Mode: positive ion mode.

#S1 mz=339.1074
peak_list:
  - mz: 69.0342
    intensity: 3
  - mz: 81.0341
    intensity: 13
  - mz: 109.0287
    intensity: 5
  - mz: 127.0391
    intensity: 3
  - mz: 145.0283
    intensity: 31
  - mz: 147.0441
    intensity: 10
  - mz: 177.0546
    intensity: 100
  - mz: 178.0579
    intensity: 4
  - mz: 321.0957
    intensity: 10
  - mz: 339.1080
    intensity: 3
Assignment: Ion formula C16H19O8+; adduct and structure open. Class: Cinnamic acids and derivatives. Retention time: 190 s.
Annotated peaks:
81.0341 C5H5O+
109.0287 C6H5O2+
145.0283 C9H5O2+
147.0441 C9H7O2+
177.0546 C10H9O3+
339.1080 C16H19O8+ (precursor)

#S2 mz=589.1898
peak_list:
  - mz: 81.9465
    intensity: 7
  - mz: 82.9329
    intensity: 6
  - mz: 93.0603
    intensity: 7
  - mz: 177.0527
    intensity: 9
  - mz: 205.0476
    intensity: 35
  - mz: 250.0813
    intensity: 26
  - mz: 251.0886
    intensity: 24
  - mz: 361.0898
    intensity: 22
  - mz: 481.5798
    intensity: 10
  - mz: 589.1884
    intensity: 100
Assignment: Likely formula C27H34O13 ([M+Na]+, ion C27H34NaO13+). Retention time: 182 s.
Annotated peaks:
177.0527 C8H10NaO3+
205.0476 C9H10NaO4+
250.0813 C11H15NaO5+•
251.0886 C11H16NaO5+
361.0898 C16H18NaO8+
589.1884 C27H34NaO13+ (precursor)
Possible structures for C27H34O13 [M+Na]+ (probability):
COc1cc(C=CC(=O)OCC2OC(Oc3c(OC)cc(CC(O)CO)cc3OC)C(O)C(O)C2O)ccc1O (in silico), p=14%
something else, p=86%

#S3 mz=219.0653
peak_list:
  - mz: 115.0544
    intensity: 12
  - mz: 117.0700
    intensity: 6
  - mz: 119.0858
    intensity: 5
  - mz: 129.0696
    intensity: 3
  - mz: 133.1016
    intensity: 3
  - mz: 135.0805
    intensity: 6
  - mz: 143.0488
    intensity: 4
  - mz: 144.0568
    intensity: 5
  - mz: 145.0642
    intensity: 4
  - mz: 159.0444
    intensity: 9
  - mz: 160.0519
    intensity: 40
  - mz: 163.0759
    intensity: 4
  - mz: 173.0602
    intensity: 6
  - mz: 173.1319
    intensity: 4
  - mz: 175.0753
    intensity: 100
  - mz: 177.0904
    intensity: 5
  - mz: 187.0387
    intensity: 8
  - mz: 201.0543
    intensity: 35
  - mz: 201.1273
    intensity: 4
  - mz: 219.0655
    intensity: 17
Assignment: Likely formula C12H10O4 ([M+H]+, ion C12H11O4+). Class: Naphthalenes. Retention time: 185 s.
Annotated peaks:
115.0544 C9H7+
117.0700 C9H9+
119.0858 C9H11+ loss of C3O4
135.0805 C9H11O+ loss of C3O3
159.0444 C10H7O2+ loss of C2H4O2
160.0519 C10H8O2+•
163.0759 C10H11O2+ loss of C2O2
173.0602 C11H9O2+ loss of CH2O2
175.0753 C11H11O2+ loss of CO2
187.0387 C11H7O3+ loss of CH4O
201.0543 C12H9O3+ loss of H2O
219.0655 C12H11O4+ (precursor)
Possible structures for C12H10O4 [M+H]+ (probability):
COc1cc(C(=O)O)cc2cccc(O)c12, p=9%
6-hydroxy-4-methoxynaphthalene-2-carboxylic acid, COc1cc(C(=O)O)cc2ccc(O)cc12, p=3%
something else, p=88%

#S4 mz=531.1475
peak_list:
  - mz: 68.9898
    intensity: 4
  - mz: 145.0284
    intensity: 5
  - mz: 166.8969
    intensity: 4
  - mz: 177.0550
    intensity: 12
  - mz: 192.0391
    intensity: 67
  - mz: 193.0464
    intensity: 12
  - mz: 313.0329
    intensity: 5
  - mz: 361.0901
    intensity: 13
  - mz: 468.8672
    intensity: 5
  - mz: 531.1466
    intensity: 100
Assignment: Likely formula C24H28O12 ([M+Na]+, ion C24H28NaO12+). Retention time: 197 s.
Annotated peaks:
145.0284 C9H5O2+
177.0550 C10H9O3+
192.0391 C8H9NaO4+•
193.0464 C8H10NaO4+
313.0329 C14H10NaO7+
361.0901 C16H18NaO8+
531.1466 C24H28NaO12+ (precursor)
Possible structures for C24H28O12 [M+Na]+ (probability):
COc1cc(C=CC(=O)OCC2OC(Oc3c(OC)cc(O)cc3OC)C(O)C(O)C2O)ccc1O (in silico), p=16%
something else, p=84%

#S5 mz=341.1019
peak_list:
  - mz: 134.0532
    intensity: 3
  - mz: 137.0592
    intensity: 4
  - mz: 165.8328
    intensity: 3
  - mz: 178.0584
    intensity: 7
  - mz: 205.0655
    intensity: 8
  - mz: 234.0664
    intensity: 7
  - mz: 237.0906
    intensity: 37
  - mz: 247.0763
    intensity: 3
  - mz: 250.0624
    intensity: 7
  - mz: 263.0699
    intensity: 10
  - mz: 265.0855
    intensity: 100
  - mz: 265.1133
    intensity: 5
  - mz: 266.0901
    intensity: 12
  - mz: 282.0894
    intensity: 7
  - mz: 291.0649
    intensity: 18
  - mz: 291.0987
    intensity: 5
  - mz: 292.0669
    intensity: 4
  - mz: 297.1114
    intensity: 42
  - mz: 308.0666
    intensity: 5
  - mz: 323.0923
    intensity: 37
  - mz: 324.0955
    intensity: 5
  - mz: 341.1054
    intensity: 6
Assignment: Likely formula C19H16O6 ([M+H]+, ion C19H17O6+). Retention time: 186 s.
Annotated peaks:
205.0655 C15H9O+
237.0906 C16H13O2+
263.0699 C17H11O3+ loss of C2H6O3
265.0855 C17H13O3+ loss of C2H4O3
291.0649 C18H11O4+ loss of CH6O2
323.0923 C19H15O5+ loss of H2O
341.1054 C19H17O6+ (precursor)

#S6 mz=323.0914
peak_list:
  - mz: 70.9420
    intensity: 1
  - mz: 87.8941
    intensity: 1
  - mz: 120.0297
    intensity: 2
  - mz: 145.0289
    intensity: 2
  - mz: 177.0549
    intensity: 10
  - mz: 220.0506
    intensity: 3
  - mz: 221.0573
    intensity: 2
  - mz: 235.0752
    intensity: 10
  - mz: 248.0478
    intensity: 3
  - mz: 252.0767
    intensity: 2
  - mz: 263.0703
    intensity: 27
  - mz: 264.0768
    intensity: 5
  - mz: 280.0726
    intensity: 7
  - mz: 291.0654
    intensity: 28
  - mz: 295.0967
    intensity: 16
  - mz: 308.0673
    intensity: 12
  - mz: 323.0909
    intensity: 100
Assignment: Ion formula C19H15O5+; adduct and structure open. Retention time: 197 s.
Annotated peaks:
145.0289 C9H5O2+
177.0549 C10H9O3+
235.0752 C16H11O2+ loss of C3H4O3
263.0703 C17H11O3+ loss of C2H4O2
280.0726 C17H12O4+•
291.0654 C18H11O4+ loss of CH4O
295.0967 C18H15O4+ loss of CO
323.0909 C19H15O5+ (precursor)

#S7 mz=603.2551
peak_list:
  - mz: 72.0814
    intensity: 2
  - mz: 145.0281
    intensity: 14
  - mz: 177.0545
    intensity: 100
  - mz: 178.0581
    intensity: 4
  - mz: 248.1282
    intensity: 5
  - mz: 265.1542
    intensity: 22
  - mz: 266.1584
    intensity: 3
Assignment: Ion formula C30H39N2O11+; adduct and structure open. Retention time: 182 s.
Annotated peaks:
145.0281 C9H5O2+
177.0545 C10H9O3+
248.1282 C14H18NO3+
265.1542 C14H21N2O3+

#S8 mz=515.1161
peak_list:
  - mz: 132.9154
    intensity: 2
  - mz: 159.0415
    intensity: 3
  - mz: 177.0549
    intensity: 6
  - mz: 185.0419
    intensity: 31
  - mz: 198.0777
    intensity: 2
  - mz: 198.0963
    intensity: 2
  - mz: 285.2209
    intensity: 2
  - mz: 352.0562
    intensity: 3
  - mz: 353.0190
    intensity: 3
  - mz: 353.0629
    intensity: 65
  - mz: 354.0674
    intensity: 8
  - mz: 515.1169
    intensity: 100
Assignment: Likely formula C23H24O12 ([M+Na]+, ion C23H24NaO12+). Retention time: 190 s.
Annotated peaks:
159.0415 C8H8NaO2+
177.0549 C10H9O3+
185.0419 C6H10NaO5+
353.0629 C17H14NaO7+
515.1169 C23H24NaO12+ (precursor)

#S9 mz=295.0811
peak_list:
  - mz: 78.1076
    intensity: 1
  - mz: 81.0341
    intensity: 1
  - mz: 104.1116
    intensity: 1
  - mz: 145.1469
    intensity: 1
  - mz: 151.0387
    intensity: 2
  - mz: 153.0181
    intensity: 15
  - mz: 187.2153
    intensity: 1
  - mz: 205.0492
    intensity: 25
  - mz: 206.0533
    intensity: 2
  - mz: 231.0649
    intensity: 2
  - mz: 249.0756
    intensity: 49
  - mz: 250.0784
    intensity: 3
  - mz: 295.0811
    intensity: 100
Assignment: Likely formula C14H14O7 ([M+H]+, ion C14H15O7+). Retention time: 189 s.
Annotated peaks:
151.0387 C8H7O3+
153.0181 C7H5O4+
205.0492 C11H9O4+ loss of C3H6O3
231.0649 C13H11O4+ loss of CH2O2 + H2O
249.0756 C13H13O5+ loss of CH2O2
295.0811 C14H15O7+ (precursor)
Possible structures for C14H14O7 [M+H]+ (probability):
O=C(O)C(O)CCCc1cc(=O)c2c(O)cc(O)cc2o1 (in silico), p=15%
something else, p=85%

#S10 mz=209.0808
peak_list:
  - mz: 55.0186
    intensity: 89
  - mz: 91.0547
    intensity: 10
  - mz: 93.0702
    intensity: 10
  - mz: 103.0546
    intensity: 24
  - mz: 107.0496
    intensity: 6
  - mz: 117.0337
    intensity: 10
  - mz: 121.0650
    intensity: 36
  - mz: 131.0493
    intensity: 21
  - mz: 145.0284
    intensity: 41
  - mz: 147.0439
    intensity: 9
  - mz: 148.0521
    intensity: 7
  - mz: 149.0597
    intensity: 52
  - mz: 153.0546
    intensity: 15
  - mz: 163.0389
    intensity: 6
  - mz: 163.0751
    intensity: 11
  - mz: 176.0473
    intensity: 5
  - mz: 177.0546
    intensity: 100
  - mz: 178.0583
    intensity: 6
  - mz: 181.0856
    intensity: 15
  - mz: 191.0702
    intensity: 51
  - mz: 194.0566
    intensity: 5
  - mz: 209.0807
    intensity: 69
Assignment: C11H12O4, seen as [M+H]+. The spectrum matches Sinapaldehyde, COc1cc(C=CC=O)cc(OC)c1O (MSI level 2). Regioisomers cannot be ruled out by MS2. Retention time: 190 s.
Annotated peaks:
55.0186 C3H3O+
91.0547 C7H7+ benzyl/tropylium
93.0702 C7H9+
103.0546 C8H7+
107.0496 C7H7O+
117.0337 C8H5O+ loss of C3H8O3
121.0650 C8H9O+ loss of C3H4O3
131.0493 C9H7O+ loss of C2H6O3
145.0284 C9H5O2+ loss of C2H8O2
147.0439 C9H7O2+ coumaroyl acylium
149.0597 C9H9O2+ loss of C2H4O2
153.0546 C8H9O3+ (piece *c1cc(OC)c(O)c(OC)c1)
177.0546 C10H9O3+ feruloyl acylium
191.0702 C11H11O3+ loss of H2O
209.0807 C11H13O4+ (precursor)

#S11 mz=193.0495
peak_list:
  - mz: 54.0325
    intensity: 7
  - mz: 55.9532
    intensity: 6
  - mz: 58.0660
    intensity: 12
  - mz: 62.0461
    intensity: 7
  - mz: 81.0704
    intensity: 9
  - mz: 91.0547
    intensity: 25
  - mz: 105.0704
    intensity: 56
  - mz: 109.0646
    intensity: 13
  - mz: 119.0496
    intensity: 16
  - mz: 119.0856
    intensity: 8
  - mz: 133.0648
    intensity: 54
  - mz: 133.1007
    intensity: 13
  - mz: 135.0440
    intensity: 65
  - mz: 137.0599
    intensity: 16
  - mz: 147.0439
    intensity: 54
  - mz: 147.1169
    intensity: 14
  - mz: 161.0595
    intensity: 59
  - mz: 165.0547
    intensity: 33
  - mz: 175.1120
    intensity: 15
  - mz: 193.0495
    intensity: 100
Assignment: Ion formula C10H9O4+; adduct and structure open. May be an in-source fragment. Retention time: 189 s.
Annotated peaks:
91.0547 C7H7+
105.0704 C8H9+ loss of C2O4
109.0646 C7H9O+ loss of C3O3
119.0496 C8H7O+ loss of C2H2O3
135.0440 C8H7O2+ loss of C2H2O2
137.0599 C8H9O2+ loss of C2O2
147.0439 C9H7O2+ loss of CH2O2
165.0547 C9H9O3+ loss of CO
193.0495 C10H9O4+ (precursor)

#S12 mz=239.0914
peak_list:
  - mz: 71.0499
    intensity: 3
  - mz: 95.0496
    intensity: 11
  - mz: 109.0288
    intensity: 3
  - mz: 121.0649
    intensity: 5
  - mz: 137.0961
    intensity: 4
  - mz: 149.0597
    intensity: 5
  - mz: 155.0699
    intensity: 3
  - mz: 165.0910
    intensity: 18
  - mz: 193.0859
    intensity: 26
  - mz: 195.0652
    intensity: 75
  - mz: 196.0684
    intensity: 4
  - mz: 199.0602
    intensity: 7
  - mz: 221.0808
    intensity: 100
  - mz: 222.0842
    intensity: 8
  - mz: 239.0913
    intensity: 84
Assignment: Likely formula C12H14O5 ([M+H]+, ion C12H15O5+). Retention time: 197 s.
Annotated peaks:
95.0496 C6H7O+
121.0649 C8H9O+
149.0597 C9H9O2+ loss of C3H6O3
165.0910 C10H13O2+ loss of C2H2O3
193.0859 C11H13O3+ loss of CH2O2
195.0652 C10H11O4+ loss of C2H4O
199.0602 C9H11O5+ loss of C3H4
221.0808 C12H13O4+ loss of H2O
239.0913 C12H15O5+ (precursor)
Possible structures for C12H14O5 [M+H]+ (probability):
CCCc1cc2c(c(=O)o1)C(=O)C(O)C(C)O2, p=18%
CC=Cc1cc2c(c(=O)o1)C(O)C(C(C)O)O2, p=16%
something else, p=66%

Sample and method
MS platform: Q Exactive
Study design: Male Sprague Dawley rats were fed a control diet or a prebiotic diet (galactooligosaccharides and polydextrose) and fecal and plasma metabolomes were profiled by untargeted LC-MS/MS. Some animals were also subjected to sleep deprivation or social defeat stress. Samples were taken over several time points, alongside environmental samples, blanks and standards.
Run type: blank
Method: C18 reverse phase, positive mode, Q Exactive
Dataset: ONR Primary - Stool and Plasma
MassIVE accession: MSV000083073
